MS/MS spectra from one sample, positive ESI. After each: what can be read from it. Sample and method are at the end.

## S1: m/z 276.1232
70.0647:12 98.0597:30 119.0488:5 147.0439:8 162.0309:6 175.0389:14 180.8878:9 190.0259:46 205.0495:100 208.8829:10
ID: C15H18NO4+; most likely C15H17NO4 as [M+H]+. No structure assigned. Retention time: 214 s.
Peaks:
70.0647 C4H8N+
98.0597 C5H8NO+
119.0488 C8H7O+
147.0439 C9H7O2+
175.0389 C10H7O3+
190.0259 C10H6O4+•
205.0495 C11H9O4+ loss of C4H9N
Possible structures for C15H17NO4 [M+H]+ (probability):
COc1cc2c(cc1C=CC(=O)N1CCCC1)OCO2: 0.49
COc1cc(C=CC(=O)N2CCCC2)cc2c1OCO2: 0.05
not listed: 0.46

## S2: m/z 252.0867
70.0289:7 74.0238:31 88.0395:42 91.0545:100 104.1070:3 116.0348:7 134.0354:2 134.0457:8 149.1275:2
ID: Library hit: Phenylacetylaspartic acid; C12H13NO5; [M+H]+; O=C(O)C(CC(=O)O)NC(=O)Cc1ccccc1. No standard was run, so an isomer is possible. (Organic acids and derivatives / Carboxylic acids and derivatives). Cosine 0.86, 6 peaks. Retention time: 245 s.
Peaks:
70.0289 C3H4NO+
74.0238 C2H4NO2+
88.0395 C3H6NO2+
91.0545 C7H7+ benzyl/tropylium
116.0348 C4H6NO3+

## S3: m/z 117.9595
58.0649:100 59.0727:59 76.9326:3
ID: No confident match or formula. Retention time: 247 s.

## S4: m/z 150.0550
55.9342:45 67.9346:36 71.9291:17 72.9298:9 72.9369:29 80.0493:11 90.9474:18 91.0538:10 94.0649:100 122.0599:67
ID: Composition C8H8NO2+; not identified further. Retention time: 178 s.
Peaks:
80.0493 C5H6N+ loss of C3H2O2
91.0538 C7H7+ loss of CHNO2
94.0649 C6H8N+ loss of C2O2
122.0599 C7H8NO+ loss of CO

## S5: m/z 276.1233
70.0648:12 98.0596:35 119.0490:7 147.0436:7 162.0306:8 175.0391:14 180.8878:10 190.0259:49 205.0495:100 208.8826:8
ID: C15H18NO4+; most likely C15H17NO4 as [M+H]+. No structure assigned. Retention time: 180 s.
Peaks:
70.0648 C4H8N+
98.0596 C5H8NO+
119.0490 C8H7O+
147.0436 C9H7O2+
175.0391 C10H7O3+
190.0259 C10H6O4+•
205.0495 C11H9O4+ loss of C4H9N
Possible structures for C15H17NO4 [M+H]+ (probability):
COc1cc2c(cc1C=CC(=O)N1CCCC1)OCO2: 0.49
COc1cc(C=CC(=O)N2CCCC2)cc2c1OCO2: 0.05
not listed: 0.46

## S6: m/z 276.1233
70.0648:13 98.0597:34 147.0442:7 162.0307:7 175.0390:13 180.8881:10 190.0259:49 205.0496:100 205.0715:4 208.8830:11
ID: C15H18NO4+; most likely C15H17NO4 as [M+H]+. No structure assigned. Retention time: 234 s.
Peaks:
70.0648 C4H8N+
98.0597 C5H8NO+
147.0442 C9H7O2+
175.0390 C10H7O3+
190.0259 C10H6O4+•
205.0496 C11H9O4+ loss of C4H9N
Possible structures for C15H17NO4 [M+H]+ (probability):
COc1cc2c(cc1C=CC(=O)N1CCCC1)OCO2: 0.49
COc1cc(C=CC(=O)N2CCCC2)cc2c1OCO2: 0.05
not listed: 0.46

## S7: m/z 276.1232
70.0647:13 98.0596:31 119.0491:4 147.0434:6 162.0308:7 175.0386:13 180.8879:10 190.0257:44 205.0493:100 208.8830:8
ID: C15H18NO4+; most likely C15H17NO4 as [M+H]+. No structure assigned. Retention time: 221 s.
Peaks:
70.0647 C4H8N+
98.0596 C5H8NO+
119.0491 C8H7O+
147.0434 C9H7O2+
175.0386 C10H7O3+
190.0257 C10H6O4+•
205.0493 C11H9O4+ loss of C4H9N
Possible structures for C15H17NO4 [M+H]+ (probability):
COc1cc2c(cc1C=CC(=O)N1CCCC1)OCO2: 0.49
COc1cc(C=CC(=O)N2CCCC2)cc2c1OCO2: 0.05
not listed: 0.46

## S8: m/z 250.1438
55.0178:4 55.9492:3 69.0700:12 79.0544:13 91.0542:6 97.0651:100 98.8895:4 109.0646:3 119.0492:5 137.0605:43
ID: Composition C14H20NO3+; not identified further. Retention time: 244 s.
Peaks:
69.0700 C5H9+
79.0544 C6H7+
91.0542 C7H7+
97.0651 C6H9O+
119.0492 C8H7O+

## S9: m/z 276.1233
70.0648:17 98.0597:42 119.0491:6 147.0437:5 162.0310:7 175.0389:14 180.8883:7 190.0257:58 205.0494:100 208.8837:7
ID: C15H18NO4+; most likely C15H17NO4 as [M+H]+. No structure assigned. Retention time: 251 s.
Peaks:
70.0648 C4H8N+
98.0597 C5H8NO+
119.0491 C8H7O+
147.0437 C9H7O2+
175.0389 C10H7O3+
190.0257 C10H6O4+•
205.0494 C11H9O4+ loss of C4H9N
Possible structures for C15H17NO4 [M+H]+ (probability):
COc1cc2c(cc1C=CC(=O)N1CCCC1)OCO2: 0.49
COc1cc(C=CC(=O)N2CCCC2)cc2c1OCO2: 0.05
not listed: 0.46

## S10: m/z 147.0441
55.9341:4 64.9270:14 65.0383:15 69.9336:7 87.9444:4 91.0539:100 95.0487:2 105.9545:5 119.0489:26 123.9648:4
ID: Composition C9H7O2+; not identified further. Retention time: 168 s.
Peaks:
65.0383 C5H5+ loss of C4H2O2
91.0539 C7H7+ loss of C2O2
119.0489 C8H7O+ loss of CO

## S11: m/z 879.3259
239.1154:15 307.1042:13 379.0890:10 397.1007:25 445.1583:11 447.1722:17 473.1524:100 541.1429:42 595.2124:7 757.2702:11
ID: No annotation. Retention time: 258 s.

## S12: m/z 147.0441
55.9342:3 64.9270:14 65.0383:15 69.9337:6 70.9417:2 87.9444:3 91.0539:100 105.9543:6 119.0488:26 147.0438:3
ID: Composition C9H7O2+; not identified further. Retention time: 186 s.
Peaks:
65.0383 C5H5+ loss of C4H2O2
91.0539 C7H7+ loss of C2O2
119.0488 C8H7O+ loss of CO
147.0438 C9H7O2+ (precursor)

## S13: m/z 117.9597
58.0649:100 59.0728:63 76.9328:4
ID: Unknown. Retention time: 196 s.

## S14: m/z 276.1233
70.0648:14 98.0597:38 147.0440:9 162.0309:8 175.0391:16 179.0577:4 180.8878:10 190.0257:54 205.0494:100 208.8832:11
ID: C15H18NO4+; most likely C15H17NO4 as [M+H]+. No structure assigned. Retention time: 242 s.
Peaks:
70.0648 C4H8N+
98.0597 C5H8NO+
147.0440 C9H7O2+
175.0391 C10H7O3+
190.0257 C10H6O4+•
205.0494 C11H9O4+ loss of C4H9N
Possible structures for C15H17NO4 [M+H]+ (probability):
COc1cc2c(cc1C=CC(=O)N1CCCC1)OCO2: 0.49
COc1cc(C=CC(=O)N2CCCC2)cc2c1OCO2: 0.05
not listed: 0.46

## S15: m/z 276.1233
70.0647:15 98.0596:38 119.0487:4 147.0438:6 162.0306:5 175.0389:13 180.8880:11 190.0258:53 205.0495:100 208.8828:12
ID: C15H18NO4+; most likely C15H17NO4 as [M+H]+. No structure assigned. Retention time: 177 s.
Peaks:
70.0647 C4H8N+
98.0596 C5H8NO+
147.0438 C9H7O2+
175.0389 C10H7O3+
190.0258 C10H6O4+•
205.0495 C11H9O4+ loss of C4H9N
Possible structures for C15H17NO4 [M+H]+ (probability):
COc1cc2c(cc1C=CC(=O)N1CCCC1)OCO2: 0.49
COc1cc(C=CC(=O)N2CCCC2)cc2c1OCO2: 0.05
not listed: 0.46

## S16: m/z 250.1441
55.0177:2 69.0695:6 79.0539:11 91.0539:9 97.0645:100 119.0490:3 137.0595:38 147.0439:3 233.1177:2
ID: Composition C14H20NO3+; not identified further. Retention time: 263 s.
Peaks:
69.0695 C5H9+
79.0539 C6H7+
91.0539 C7H7+
97.0645 C6H9O+
137.0595 C8H9O2+

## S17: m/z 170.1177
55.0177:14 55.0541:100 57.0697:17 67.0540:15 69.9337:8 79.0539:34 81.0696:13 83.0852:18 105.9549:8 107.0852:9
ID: Level 3: related to the [M+H-H2O]+ ion of Azelaic acid, O=C(O)CCCCCCCC(=O)O, with +HN -O (-0.9840 Da). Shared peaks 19, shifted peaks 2. That gives C9H16NO2+. The formula is firmer than the structure. Retention time: 251 s.
Peaks:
55.0177 C3H3O+
55.0541 C4H7+
67.0540 C5H7+
79.0539 C6H7+ loss of C3H9NO2
81.0696 C6H9+ loss of C3H7NO2
83.0852 C6H11+ loss of C3H5NO2
107.0852 C8H11+ loss of CH5NO2

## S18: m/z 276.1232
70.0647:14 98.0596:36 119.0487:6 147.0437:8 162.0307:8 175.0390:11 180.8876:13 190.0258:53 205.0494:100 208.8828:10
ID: C15H18NO4+; most likely C15H17NO4 as [M+H]+. No structure assigned. Retention time: 246 s.
Peaks:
70.0647 C4H8N+
98.0596 C5H8NO+
119.0487 C8H7O+
147.0437 C9H7O2+
175.0390 C10H7O3+
190.0258 C10H6O4+•
205.0494 C11H9O4+ loss of C4H9N
Possible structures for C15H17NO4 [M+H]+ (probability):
COc1cc2c(cc1C=CC(=O)N1CCCC1)OCO2: 0.49
COc1cc(C=CC(=O)N2CCCC2)cc2c1OCO2: 0.05
not listed: 0.46

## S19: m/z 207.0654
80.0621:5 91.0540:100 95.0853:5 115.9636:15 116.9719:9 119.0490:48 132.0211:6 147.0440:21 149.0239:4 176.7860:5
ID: Composition C11H11O4+; not identified further. Likely class: Cinnamic acids and derivatives. Retention time: 232 s.
Peaks:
91.0540 C7H7+
119.0490 C8H7O+ loss of C3H4O3
147.0440 C9H7O2+ loss of C2H4O2
149.0239 C8H5O3+ loss of C3H6O

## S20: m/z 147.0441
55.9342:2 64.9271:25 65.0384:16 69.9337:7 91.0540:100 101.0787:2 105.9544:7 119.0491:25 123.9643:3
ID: Composition C9H7O2+; not identified further. Retention time: 220 s.
Peaks:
65.0384 C5H5+ loss of C4H2O2
91.0540 C7H7+ loss of C2O2
119.0491 C8H7O+ loss of CO

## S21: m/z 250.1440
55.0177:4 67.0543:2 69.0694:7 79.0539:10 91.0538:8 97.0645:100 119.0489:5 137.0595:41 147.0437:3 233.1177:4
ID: Composition C14H20NO3+; not identified further. Retention time: 256 s.
Peaks:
55.0177 C3H3O+
69.0694 C5H9+
79.0539 C6H7+
91.0538 C7H7+
97.0645 C6H9O+
119.0489 C8H7O+
137.0595 C8H9O2+
233.1177 C14H17O3+ loss of NH3

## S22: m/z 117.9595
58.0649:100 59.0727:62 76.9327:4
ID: Unassigned. Retention time: 219 s.

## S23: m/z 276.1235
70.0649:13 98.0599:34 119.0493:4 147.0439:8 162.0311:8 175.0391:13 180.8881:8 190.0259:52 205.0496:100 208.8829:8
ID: C15H18NO4+; most likely C15H17NO4 as [M+H]+. No structure assigned. Retention time: 194 s.
Peaks:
70.0649 C4H8N+
98.0599 C5H8NO+
119.0493 C8H7O+
147.0439 C9H7O2+
175.0391 C10H7O3+
190.0259 C10H6O4+•
205.0496 C11H9O4+ loss of C4H9N
Possible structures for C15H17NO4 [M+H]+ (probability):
COc1cc2c(cc1C=CC(=O)N1CCCC1)OCO2: 0.49
COc1cc(C=CC(=O)N2CCCC2)cc2c1OCO2: 0.05
not listed: 0.46

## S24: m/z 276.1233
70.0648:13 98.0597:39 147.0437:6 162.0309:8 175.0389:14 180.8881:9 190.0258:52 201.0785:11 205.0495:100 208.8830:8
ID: C15H18NO4+; most likely C15H17NO4 as [M+H]+. No structure assigned. Retention time: 225 s.
Peaks:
70.0648 C4H8N+
98.0597 C5H8NO+
147.0437 C9H7O2+
175.0389 C10H7O3+
190.0258 C10H6O4+•
201.0785 C12H11NO2+•
205.0495 C11H9O4+ loss of C4H9N
Possible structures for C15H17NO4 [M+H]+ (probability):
COc1cc2c(cc1C=CC(=O)N1CCCC1)OCO2: 0.49
COc1cc(C=CC(=O)N2CCCC2)cc2c1OCO2: 0.05
not listed: 0.46

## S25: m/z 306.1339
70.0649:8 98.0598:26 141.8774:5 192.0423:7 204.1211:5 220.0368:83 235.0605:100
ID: Composition C16H20NO5+; not identified further. Retention time: 221 s.
Peaks:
70.0649 C4H8N+
98.0598 C5H8NO+
220.0368 C11H8O5+•
235.0605 C12H11O5+ loss of C4H9N

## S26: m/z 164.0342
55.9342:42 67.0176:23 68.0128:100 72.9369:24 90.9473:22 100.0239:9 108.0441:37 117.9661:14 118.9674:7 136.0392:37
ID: Composition C8H6NO3+; not identified further. Retention time: 186 s.
Peaks:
67.0176 C4H3O+ loss of C4H3NO2
68.0128 C3H2NO+ loss of C5H4O2
108.0441 C6H6NO+ loss of C2O2
136.0392 C7H6NO2+ loss of CO

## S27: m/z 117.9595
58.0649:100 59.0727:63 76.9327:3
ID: Unassigned. Retention time: 243 s.

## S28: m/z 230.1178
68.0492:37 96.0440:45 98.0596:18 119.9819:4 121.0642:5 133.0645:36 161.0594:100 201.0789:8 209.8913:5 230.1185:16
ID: C14H16NO2+; most likely C14H15NO2 as [M+H]+. No structure assigned. Likely class: Cinnamic acids and derivatives. Retention time: 251 s.
Peaks:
68.0492 C4H6N+
96.0440 C5H6NO+
98.0596 C5H8NO+
121.0642 C8H9O+
133.0645 C9H9O+ loss of C5H7NO
161.0594 C10H9O2+ loss of C4H7N
230.1185 C14H16NO2+ (precursor)
Possible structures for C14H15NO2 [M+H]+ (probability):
COc1ccc(C=CC(=O)N2CC=CC2)cc1 (in silico): 0.10
not listed: 0.90

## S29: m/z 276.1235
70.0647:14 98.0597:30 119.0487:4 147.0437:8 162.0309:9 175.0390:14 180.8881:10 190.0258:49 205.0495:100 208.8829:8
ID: C15H18NO4+; most likely C15H17NO4 as [M+H]+. No structure assigned. Retention time: 209 s.
Peaks:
70.0647 C4H8N+
98.0597 C5H8NO+
147.0437 C9H7O2+
175.0390 C10H7O3+
190.0258 C10H6O4+•
205.0495 C11H9O4+ loss of C4H9N
Possible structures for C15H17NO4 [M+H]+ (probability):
COc1cc2c(cc1C=CC(=O)N1CCCC1)OCO2: 0.49
COc1cc(C=CC(=O)N2CCCC2)cc2c1OCO2: 0.05
not listed: 0.46

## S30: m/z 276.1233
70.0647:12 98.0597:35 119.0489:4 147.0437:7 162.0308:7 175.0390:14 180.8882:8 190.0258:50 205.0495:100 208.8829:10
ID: C15H18NO4+; most likely C15H17NO4 as [M+H]+. No structure assigned. Retention time: 188 s.
Peaks:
70.0647 C4H8N+
98.0597 C5H8NO+
147.0437 C9H7O2+
175.0390 C10H7O3+
190.0258 C10H6O4+•
205.0495 C11H9O4+ loss of C4H9N
Possible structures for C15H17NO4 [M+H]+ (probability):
COc1cc2c(cc1C=CC(=O)N1CCCC1)OCO2: 0.49
COc1cc(C=CC(=O)N2CCCC2)cc2c1OCO2: 0.05
not listed: 0.46

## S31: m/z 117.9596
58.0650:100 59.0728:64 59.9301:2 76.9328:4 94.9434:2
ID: No annotation. Retention time: 186 s.

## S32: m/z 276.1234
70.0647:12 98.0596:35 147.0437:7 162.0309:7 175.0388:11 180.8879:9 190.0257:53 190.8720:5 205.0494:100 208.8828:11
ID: C15H18NO4+; most likely C15H17NO4 as [M+H]+. No structure assigned. Retention time: 168 s.
Peaks:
70.0647 C4H8N+
98.0596 C5H8NO+
147.0437 C9H7O2+
175.0388 C10H7O3+
190.0257 C10H6O4+•
205.0494 C11H9O4+ loss of C4H9N
Possible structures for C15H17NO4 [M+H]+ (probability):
COc1cc2c(cc1C=CC(=O)N1CCCC1)OCO2: 0.49
COc1cc(C=CC(=O)N2CCCC2)cc2c1OCO2: 0.05
not listed: 0.46

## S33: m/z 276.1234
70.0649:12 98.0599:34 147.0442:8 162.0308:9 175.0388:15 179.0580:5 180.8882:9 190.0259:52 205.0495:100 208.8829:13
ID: C15H18NO4+; most likely C15H17NO4 as [M+H]+. No structure assigned. Retention time: 263 s.
Peaks:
70.0649 C4H8N+
98.0599 C5H8NO+
147.0442 C9H7O2+
175.0388 C10H7O3+
190.0259 C10H6O4+•
205.0495 C11H9O4+ loss of C4H9N
Possible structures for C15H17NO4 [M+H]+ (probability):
COc1cc2c(cc1C=CC(=O)N1CCCC1)OCO2: 0.49
COc1cc(C=CC(=O)N2CCCC2)cc2c1OCO2: 0.05
not listed: 0.46

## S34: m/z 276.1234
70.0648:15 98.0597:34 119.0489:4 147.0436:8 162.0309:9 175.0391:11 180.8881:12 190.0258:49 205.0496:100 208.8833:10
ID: C15H18NO4+; most likely C15H17NO4 as [M+H]+. No structure assigned. Retention time: 205 s.
Peaks:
70.0648 C4H8N+
98.0597 C5H8NO+
119.0489 C8H7O+
147.0436 C9H7O2+
175.0391 C10H7O3+
190.0258 C10H6O4+•
205.0496 C11H9O4+ loss of C4H9N
Possible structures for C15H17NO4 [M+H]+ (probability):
COc1cc2c(cc1C=CC(=O)N1CCCC1)OCO2: 0.49
COc1cc(C=CC(=O)N2CCCC2)cc2c1OCO2: 0.05
not listed: 0.46

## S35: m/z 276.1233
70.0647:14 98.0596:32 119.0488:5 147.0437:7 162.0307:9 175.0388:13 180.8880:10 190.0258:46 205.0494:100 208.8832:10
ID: C15H18NO4+; most likely C15H17NO4 as [M+H]+. No structure assigned. Retention time: 197 s.
Peaks:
70.0647 C4H8N+
98.0596 C5H8NO+
119.0488 C8H7O+
147.0437 C9H7O2+
175.0388 C10H7O3+
190.0258 C10H6O4+•
205.0494 C11H9O4+ loss of C4H9N
Possible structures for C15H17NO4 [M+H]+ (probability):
COc1cc2c(cc1C=CC(=O)N1CCCC1)OCO2: 0.49
COc1cc(C=CC(=O)N2CCCC2)cc2c1OCO2: 0.05
not listed: 0.46

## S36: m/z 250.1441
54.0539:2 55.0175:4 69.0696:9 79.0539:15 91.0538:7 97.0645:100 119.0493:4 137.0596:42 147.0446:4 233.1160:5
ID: Composition C14H20NO3+; not identified further. Retention time: 248 s.
Peaks:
69.0696 C5H9+
79.0539 C6H7+
91.0538 C7H7+
97.0645 C6H9O+
119.0493 C8H7O+
137.0596 C8H9O2+
233.1160 C14H17O3+ loss of NH3

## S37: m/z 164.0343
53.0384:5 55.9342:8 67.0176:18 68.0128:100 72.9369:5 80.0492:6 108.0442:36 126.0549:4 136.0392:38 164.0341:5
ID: Composition C8H6NO3+; not identified further. Retention time: 192 s.
Peaks:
67.0176 C4H3O+ loss of C4H3NO2
68.0128 C3H2NO+ loss of C5H4O2
80.0492 C5H6N+ loss of C3O3
108.0442 C6H6NO+ loss of C2O2
136.0392 C7H6NO2+ loss of CO
164.0341 C8H6NO3+ (precursor)

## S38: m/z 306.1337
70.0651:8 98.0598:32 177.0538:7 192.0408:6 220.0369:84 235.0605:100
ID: Composition C16H20NO5+; not identified further. Retention time: 256 s.
Peaks:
70.0651 C4H8N+
98.0598 C5H8NO+
177.0538 C10H9O3+
220.0369 C11H8O5+•
235.0605 C12H11O5+ loss of C4H9N

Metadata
Organism: Piper
Instrument: Orbitrap ID-X
Preparation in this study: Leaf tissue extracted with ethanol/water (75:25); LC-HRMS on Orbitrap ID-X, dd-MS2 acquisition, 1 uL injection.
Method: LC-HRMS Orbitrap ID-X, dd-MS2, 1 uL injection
Material: leaf
Extract: ethanol/water 75:25
Data set: Piper Plants LC-HRMS Screening
